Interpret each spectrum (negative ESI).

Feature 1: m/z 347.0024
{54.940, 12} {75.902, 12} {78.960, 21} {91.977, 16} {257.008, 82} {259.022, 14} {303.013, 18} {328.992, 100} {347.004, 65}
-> Ion C8H12O13P-; neutral C8H13O13P, RDBE 3; structure open. Eluted at 95 s. Collision energy 27.5.
Peak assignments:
78.960 = O3P-
257.008 = C6H10O9P-
259.022 = C6H12O9P-
303.013 = C7H12O11P-
328.992 = C8H10O12P-
347.004 = C8H12O13P- (precursor)

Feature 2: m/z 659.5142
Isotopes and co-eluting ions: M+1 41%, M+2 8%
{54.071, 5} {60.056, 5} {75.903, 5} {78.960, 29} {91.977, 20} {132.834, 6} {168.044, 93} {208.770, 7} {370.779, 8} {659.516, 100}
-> The ion is C36H72N2O6P-. Another ion of the same compound would help confirm this. Eluted at 416 s. Collision energy 27.5.
Peak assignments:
78.960 = O3P-
168.044 = C4H11NO4P-
659.516 = C36H72N2O6P- (precursor)

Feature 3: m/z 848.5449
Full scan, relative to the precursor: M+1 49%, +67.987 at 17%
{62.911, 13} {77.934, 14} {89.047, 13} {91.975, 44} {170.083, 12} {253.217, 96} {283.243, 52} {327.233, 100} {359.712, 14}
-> Likely formula C46H78NO8P ([M+HCOO]-, ion C47H79NO10P-). Class: Glycerophospholipids. Eluted at 425 s. Collision energy 27.5.
Peak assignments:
170.083 = C8H12NO3-
253.217 = C16H29O2-
283.243 = C21H31-

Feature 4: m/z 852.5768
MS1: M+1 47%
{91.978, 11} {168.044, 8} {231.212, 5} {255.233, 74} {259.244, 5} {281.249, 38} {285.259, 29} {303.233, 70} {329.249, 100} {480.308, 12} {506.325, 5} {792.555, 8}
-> PC 38:5, C46H82NO8P, [M+HCOO]-; phosphatidylcholine by its class-specific fragments. Eluted at 569 s. Collision energy 27.5.
Peak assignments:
168.044 = C4H11NO4P-
231.212 = C17H27-
255.233 = C16H31O2-
259.244 = C19H31-
281.249 = C18H33O2-
285.259 = C21H33-
303.233 = C20H31O2-
329.249 = C22H33O2-
480.308 = C23H47NO7P-
506.325 = C25H49NO7P-
792.555 = C45H79NO8P-

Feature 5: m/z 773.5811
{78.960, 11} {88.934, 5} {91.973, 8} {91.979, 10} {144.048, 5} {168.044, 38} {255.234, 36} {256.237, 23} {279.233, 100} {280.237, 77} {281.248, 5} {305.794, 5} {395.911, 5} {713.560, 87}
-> [M+HCOO]- of SM 36:2;O2, C41H81N2O6P. Eluted at 531 s. Collision energy 27.5.
Peak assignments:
78.960 = O3P-
168.044 = C4H11NO4P-
255.234 = C16H31O2-
279.233 = C18H31O2-
281.248 = C18H33O2-
713.560 = C40H78N2O6P-

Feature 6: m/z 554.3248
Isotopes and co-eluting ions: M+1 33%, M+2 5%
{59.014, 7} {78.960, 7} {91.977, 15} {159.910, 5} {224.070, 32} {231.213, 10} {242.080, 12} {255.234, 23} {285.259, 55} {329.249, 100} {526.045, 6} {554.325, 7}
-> The ion is C29H49NO7P-. Class: Glycerophospholipids. Eluted at 177 s. Collision energy 27.5.
Peak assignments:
59.014 = C2H3O2-
78.960 = O3P-
224.070 = C7H15NO5P-
231.213 = C17H27-
242.080 = C7H17NO6P-
255.234 = C16H31O2-
285.259 = C21H33-
329.249 = C22H33O2-
554.325 = C29H49NO7P- (precursor)

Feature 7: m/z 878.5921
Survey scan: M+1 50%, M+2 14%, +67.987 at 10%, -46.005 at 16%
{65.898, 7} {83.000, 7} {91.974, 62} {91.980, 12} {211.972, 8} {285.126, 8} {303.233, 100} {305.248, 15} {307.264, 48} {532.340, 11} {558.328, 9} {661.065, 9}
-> The ion is C49H85NO10P-. Eluted at 562 s. Collision energy 27.5.
Peak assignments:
83.000 = H3O5-
285.126 = C14H22O4P-
303.233 = C20H31O2-
305.248 = C20H33O2-
307.264 = C20H35O2-

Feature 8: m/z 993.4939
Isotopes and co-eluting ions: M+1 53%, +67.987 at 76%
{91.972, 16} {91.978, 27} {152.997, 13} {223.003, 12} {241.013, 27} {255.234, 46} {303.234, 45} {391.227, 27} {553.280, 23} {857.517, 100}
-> No annotation. Eluted at 472 s. Collision energy 27.5.

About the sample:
Instrument: Thermo Q Exactive Orbitrap
Study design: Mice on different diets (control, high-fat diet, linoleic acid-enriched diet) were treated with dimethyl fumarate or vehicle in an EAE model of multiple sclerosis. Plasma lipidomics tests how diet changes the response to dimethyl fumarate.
Run type: pooled QC
Sample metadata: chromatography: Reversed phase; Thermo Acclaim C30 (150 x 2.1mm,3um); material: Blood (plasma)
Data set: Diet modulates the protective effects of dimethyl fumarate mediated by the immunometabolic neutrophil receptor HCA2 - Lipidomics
